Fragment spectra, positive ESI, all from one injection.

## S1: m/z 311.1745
311.1745	100	C19H23N2O2+ precursor
293.1644	3	C19H21N2O+
196.0961	2
195.0909	11	C13H11N2+
183.0873	3
182.0835	65	C12H10N2+•
181.0759	4	C12H9N2+
168.0669	1
155.0739	1
Annotation?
Ion C19H23N2O2+, likely [M+H]+ of C19H22N2O2; structure open. Estimated probability 0.98. RT = 6.4 min.
Possible structures for C19H22N2O2 [M+H]+ (probability): O=C(O)CCCCCCCc1nccc2c1[nH]c1ccccc12 (in silico) 0.17; none of these 0.83

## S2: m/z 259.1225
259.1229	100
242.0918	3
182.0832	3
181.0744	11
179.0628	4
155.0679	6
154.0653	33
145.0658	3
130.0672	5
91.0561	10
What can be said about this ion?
No annotation. RT = 6.5 min

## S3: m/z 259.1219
259.1218	100	C18H15N2+ precursor
182.0812	2
181.0756	10	C12H9N2+
180.0646	1
179.0609	1	C12H7N2+
168.0696	1
155.0639	4
154.0650	23	C11H8N+
130.0691	1
115.0566	1
92.0574	1
91.0540	6	C7H7+
Which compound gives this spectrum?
Ion C18H15N2+, likely [M+H]+ of C18H14N2; structure open. Estimated probability 1.00. RT = 6.4 min.
Possible structures for C18H14N2 [M+H]+ (probability): 1-benzyl-9H-pyrido[3,4-b]indole, c1ccc(Cc2nccc3c2[nH]c2ccccc23)cc1 0.25; Marinoquinoline C, c1ccc(Cc2nc3ccccc3c3cc[nH]c23)cc1 0.08; none of these 0.67

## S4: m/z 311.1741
311.1746	100	C19H23N2O2+ precursor
293.1642	3	C19H21N2O+
209.1077	1
196.0962	2
195.0914	14	C13H11N2+
183.0867	4
182.0834	74	C12H10N2+•
181.0755	5	C12H9N2+
169.0770	1
155.0720	1
154.0650	1
Identity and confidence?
Ion C19H23N2O2+, likely [M+H]+ of C19H22N2O2; structure open. Estimated probability 0.98. RT = 6.4 min.
Possible structures for C19H22N2O2 [M+H]+ (probability): O=C(O)CCCCCCCc1nccc2c1[nH]c1ccccc12 (in silico) 0.17; none of these 0.83

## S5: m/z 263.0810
263.0804	100	C16H11N2O2+ precursor
245.0704	16	C16H9N2O+
217.0759	10	C15H9N2+
216.0683	9	C15H8N2+•
191.0669	2
190.0650	31	C14H8N+
143.0729	2
130.0644	3
Annotation?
Ion C16H11N2O2+, likely [M+H]+ of C16H10N2O2; structure open. Estimated probability 0.94. RT = 6.4 min.
Possible structures for C16H10N2O2 [M+H]+ (probability): 5,8-dihydroquinolino[3,4-c]quinoline-6,7-dione, O=c1[nH]c2ccccc2c2c1c(=O)[nH]c1ccccc12 0.13; 6H-indolo[2,3-b]quinoline-4-carboxylic acid, O=C(O)c1cccc2cc3c(nc12)[nH]c1ccccc13 0.08; 5H-indolo[3,2-b]quinoline-11-carboxylic acid, O=C(O)c1c2nc3ccccc3c-2[nH]c2ccccc12 0.06; none of these 0.73

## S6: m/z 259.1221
259.1224	100	C18H15N2+ precursor
195.1101	1
182.0799	3
181.0755	10	C12H9N2+
180.0675	1
155.0645	5
154.0649	20	C11H8N+
130.0650	1	C9H8N+
128.0503	1
91.0546	8	C7H7+
What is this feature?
Ion C18H15N2+, likely [M+H]+ of C18H14N2; structure open. Estimated probability 0.99. RT = 6.5 min.
Possible structures for C18H14N2 [M+H]+ (probability): 1-benzyl-9H-pyrido[3,4-b]indole, c1ccc(Cc2nccc3c2[nH]c2ccccc23)cc1 0.25; Marinoquinoline C, c1ccc(Cc2nc3ccccc3c3cc[nH]c23)cc1 0.08; none of these 0.67

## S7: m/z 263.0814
263.0803	100	C16H11N2O2+ precursor
246.0721	5
245.0706	13	C16H9N2O+
217.0764	8	C15H9N2+
216.0676	18	C15H8N2+•
191.0622	3
190.0643	28	C14H8N+
What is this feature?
Ion C16H11N2O2+, likely [M+H]+ of C16H10N2O2; structure open. Estimated probability 0.95. RT = 6.4 min.
Possible structures for C16H10N2O2 [M+H]+ (probability): 5,8-dihydroquinolino[3,4-c]quinoline-6,7-dione, O=c1[nH]c2ccccc2c2c1c(=O)[nH]c1ccccc12 0.14; 6H-indolo[2,3-b]quinoline-4-carboxylic acid, O=C(O)c1cccc2cc3c(nc12)[nH]c1ccccc13 0.08; 5H-indolo[3,2-b]quinoline-11-carboxylic acid, O=C(O)c1c2nc3ccccc3c-2[nH]c2ccccc12 0.06; none of these 0.72

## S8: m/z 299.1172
299.1171	100	C20H15N2O+ precursor
271.1223	6	C19H15N2+
269.1070	6	C19H13N2+
256.1005	2
254.0995	3
182.0606	3
154.0648	22	C11H8N+
143.0724	20	C10H9N+•
131.0678	4
130.0649	98	C9H8N+
128.0504	3
Best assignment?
Best ion formula, uncertain: C20H15N2O+. Estimated probability 0.75. RT = 6.5 min

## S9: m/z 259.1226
259.1223	100	C18H15N2+ precursor
257.1083	1
182.0824	3	C12H10N2+•
181.0757	13	C12H9N2+
179.0647	1
156.0636	1
155.0606	7	C10H7N2+
154.0649	23	C11H8N+
153.0607	1
146.0604	2
145.0650	1
140.0499	1
91.0539	8	C7H7+
Identity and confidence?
Ion C18H15N2+, likely [M+H]+ of C18H14N2; structure open. Estimated probability 0.99. RT = 6.4 min.
Possible structures for C18H14N2 [M+H]+ (probability): 1-benzyl-9H-pyrido[3,4-b]indole, c1ccc(Cc2nccc3c2[nH]c2ccccc23)cc1 0.25; Marinoquinoline C, c1ccc(Cc2nc3ccccc3c3cc[nH]c23)cc1 0.08; none of these 0.67

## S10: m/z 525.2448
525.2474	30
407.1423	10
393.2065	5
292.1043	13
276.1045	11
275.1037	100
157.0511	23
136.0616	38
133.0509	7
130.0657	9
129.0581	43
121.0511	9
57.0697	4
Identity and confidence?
No annotation. RT = 6.5 min

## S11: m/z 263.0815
263.0810	100	C16H11N2O2+ precursor
246.0740	2
245.0688	16
217.0748	14	C15H9N2+
216.0678	16	C15H8N2+•
191.0681	3
190.0645	23	C14H8N+
Best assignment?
Ion C16H11N2O2+, likely [M+H]+ of C16H10N2O2; structure open. Estimated probability 0.95. RT = 6.3 min.
Possible structures for C16H10N2O2 [M+H]+ (probability): 5,8-dihydroquinolino[3,4-c]quinoline-6,7-dione, O=c1[nH]c2ccccc2c2c1c(=O)[nH]c1ccccc12 0.14; 6H-indolo[2,3-b]quinoline-4-carboxylic acid, O=C(O)c1cccc2cc3c(nc12)[nH]c1ccccc13 0.08; 5H-indolo[3,2-b]quinoline-11-carboxylic acid, O=C(O)c1c2nc3ccccc3c-2[nH]c2ccccc12 0.06; none of these 0.72

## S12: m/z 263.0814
263.0809	100	C16H11N2O2+ precursor
246.0737	3
245.0713	13	C16H9N2O+
244.0641	2
218.0799	2
217.0752	9	C15H9N2+
216.0694	15
191.0718	2
190.0639	22	C14H8N+
Annotation?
Ion C16H11N2O2+, likely [M+H]+ of C16H10N2O2; structure open. Estimated probability 0.95. RT = 6.4 min.
Possible structures for C16H10N2O2 [M+H]+ (probability): 5,8-dihydroquinolino[3,4-c]quinoline-6,7-dione, O=c1[nH]c2ccccc2c2c1c(=O)[nH]c1ccccc12 0.14; 6H-indolo[2,3-b]quinoline-4-carboxylic acid, O=C(O)c1cccc2cc3c(nc12)[nH]c1ccccc13 0.08; 5H-indolo[3,2-b]quinoline-11-carboxylic acid, O=C(O)c1c2nc3ccccc3c-2[nH]c2ccccc12 0.06; none of these 0.72

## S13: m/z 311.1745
311.1742	100	C19H23N2O2+ precursor
293.1641	4	C19H21N2O+
265.1691	1
196.0977	2
195.0914	14	C13H11N2+
183.0868	6
182.0832	76	C12H10N2+•
181.0751	4	C12H9N2+
155.0724	1
154.0668	1
Annotation?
Ion C19H23N2O2+, likely [M+H]+ of C19H22N2O2; structure open. Estimated probability 0.98. RT = 6.4 min.
Possible structures for C19H22N2O2 [M+H]+ (probability): O=C(O)CCCCCCCc1nccc2c1[nH]c1ccccc12 (in silico) 0.17; none of these 0.83

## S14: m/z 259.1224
259.1223	100	C18H15N2+ precursor
257.1092	1
182.0823	3
181.0759	13	C12H9N2+
180.0669	1
155.0625	5
154.0646	28	C11H8N+
153.0523	1
145.0670	1
128.0473	1
115.0546	1
91.0541	11	C7H7+
Which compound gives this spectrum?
Ion C18H15N2+, likely [M+H]+ of C18H14N2; structure open. Estimated probability 1.00. RT = 6.4 min.
Possible structures for C18H14N2 [M+H]+ (probability): 1-benzyl-9H-pyrido[3,4-b]indole, c1ccc(Cc2nccc3c2[nH]c2ccccc23)cc1 0.25; Marinoquinoline C, c1ccc(Cc2nc3ccccc3c3cc[nH]c23)cc1 0.08; none of these 0.67

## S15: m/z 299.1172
299.1173	100	C20H15N2O+ precursor
271.1220	5	C19H15N2+
270.1183	3
269.1077	4	C19H13N2+
268.1003	3
182.0585	3
154.0644	24	C11H8N+
143.0728	22	C10H9N+•
142.0655	3
131.0671	5
130.0651	90	C9H8N+
What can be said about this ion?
Best ion formula, uncertain: C20H15N2O+. Estimated probability 0.75. RT = 6.5 min

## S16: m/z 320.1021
320.1010	47	C18H14N3O3+ precursor
302.0911	5	C18H12N3O2+
293.1103	10
292.1074	100	C17H14N3O2+
274.0959	22	C17H12N3O+
264.1136	8	C16H14N3O+
247.0849	9	C16H11N2O+
162.0712	5
161.0707	16	C9H9N2O+
160.0626	32	C9H8N2O+•
147.0560	6
146.0597	12	C9H8NO+
145.0766	5
132.0436	20	C8H6NO+
130.0653	5	C9H8N+
120.0436	18	C7H6NO+
119.0372	4
118.0651	8	C8H8N+
104.0482	6
What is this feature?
Ion C18H14N3O3+, likely [M+H]+ of C18H13N3O3; structure open. Estimated probability 0.78. RT = 6.5 min

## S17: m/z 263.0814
263.0809	100	C16H11N2O2+ precursor
246.0745	3
245.0702	17	C16H9N2O+
244.0627	1
218.0780	2
217.0746	14	C15H9N2+
216.0686	17	C15H8N2+•
191.0671	2
190.0646	27	C14H8N+
189.9442	1
188.0490	2
164.0504	1
163.0546	1
Which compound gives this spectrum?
Ion C16H11N2O2+, likely [M+H]+ of C16H10N2O2; structure open. Estimated probability 0.95. RT = 6.3 min.
Possible structures for C16H10N2O2 [M+H]+ (probability): 5,8-dihydroquinolino[3,4-c]quinoline-6,7-dione, O=c1[nH]c2ccccc2c2c1c(=O)[nH]c1ccccc12 0.14; 6H-indolo[2,3-b]quinoline-4-carboxylic acid, O=C(O)c1cccc2cc3c(nc12)[nH]c1ccccc13 0.08; 5H-indolo[3,2-b]quinoline-11-carboxylic acid, O=C(O)c1c2nc3ccccc3c-2[nH]c2ccccc12 0.06; none of these 0.72

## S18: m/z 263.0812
263.0812	100	C16H11N2O2+ precursor
246.0744	1
245.0703	14	C16H9N2O+
217.0748	12	C15H9N2+
216.0682	18	C15H8N2+•
191.0715	3	C14H9N+•
190.0644	26	C14H8N+
189.0572	1
164.0485	1
103.0522	1
79.0217	2
What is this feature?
Ion C16H11N2O2+, likely [M+H]+ of C16H10N2O2; structure open. Estimated probability 0.95. RT = 6.3 min.
Possible structures for C16H10N2O2 [M+H]+ (probability): 5,8-dihydroquinolino[3,4-c]quinoline-6,7-dione, O=c1[nH]c2ccccc2c2c1c(=O)[nH]c1ccccc12 0.14; 6H-indolo[2,3-b]quinoline-4-carboxylic acid, O=C(O)c1cccc2cc3c(nc12)[nH]c1ccccc13 0.08; 5H-indolo[3,2-b]quinoline-11-carboxylic acid, O=C(O)c1c2nc3ccccc3c-2[nH]c2ccccc12 0.06; none of these 0.72

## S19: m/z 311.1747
311.1745	100	C19H23N2O2+ precursor
293.1631	1
221.1063	1
209.1081	1
207.0976	1
196.0991	1
195.0916	11	C13H11N2+
183.0858	5
182.0835	75	C12H10N2+•
181.0759	3	C12H9N2+
168.0664	3
155.0739	2
154.0676	2
151.0510	1
144.0465	1
140.0337	1
130.0673	1
112.0407	2
Identity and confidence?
Ion C19H23N2O2+, likely [M+H]+ of C19H22N2O2; structure open. Estimated probability 0.98. RT = 6.4 min.
Possible structures for C19H22N2O2 [M+H]+ (probability): O=C(O)CCCCCCCc1nccc2c1[nH]c1ccccc12 (in silico) 0.17; none of these 0.83

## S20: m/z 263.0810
263.0799	100	C16H11N2O2+ precursor
245.0687	19
218.0801	4
217.0761	13	C15H9N2+
216.0676	18	C15H8N2+•
191.0677	3
190.0648	33	C14H8N+
What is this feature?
Ion C16H11N2O2+, likely [M+H]+ of C16H10N2O2; structure open. Estimated probability 0.95. RT = 6.4 min.
Possible structures for C16H10N2O2 [M+H]+ (probability): 5,8-dihydroquinolino[3,4-c]quinoline-6,7-dione, O=c1[nH]c2ccccc2c2c1c(=O)[nH]c1ccccc12 0.14; 6H-indolo[2,3-b]quinoline-4-carboxylic acid, O=C(O)c1cccc2cc3c(nc12)[nH]c1ccccc13 0.08; 5H-indolo[3,2-b]quinoline-11-carboxylic acid, O=C(O)c1c2nc3ccccc3c-2[nH]c2ccccc12 0.06; none of these 0.72

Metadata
MS platform: ESI-qQTOF Impact II
Preparation in this study: Ethyl acetate extraction of 7-day cultures in A1 medium, resuspended in DMSO; BEH C18 UPLC, Bruker Impact II qTOF, positive mode, data-dependent MS/MS.
Method: positive mode UPLC-MS/MS
Medium: A1 medium
Run type: medium control
Extract: ethyl acetate crude extract
Study: Streptomyces sp. BRA-346 ChemicalElicitation Sup
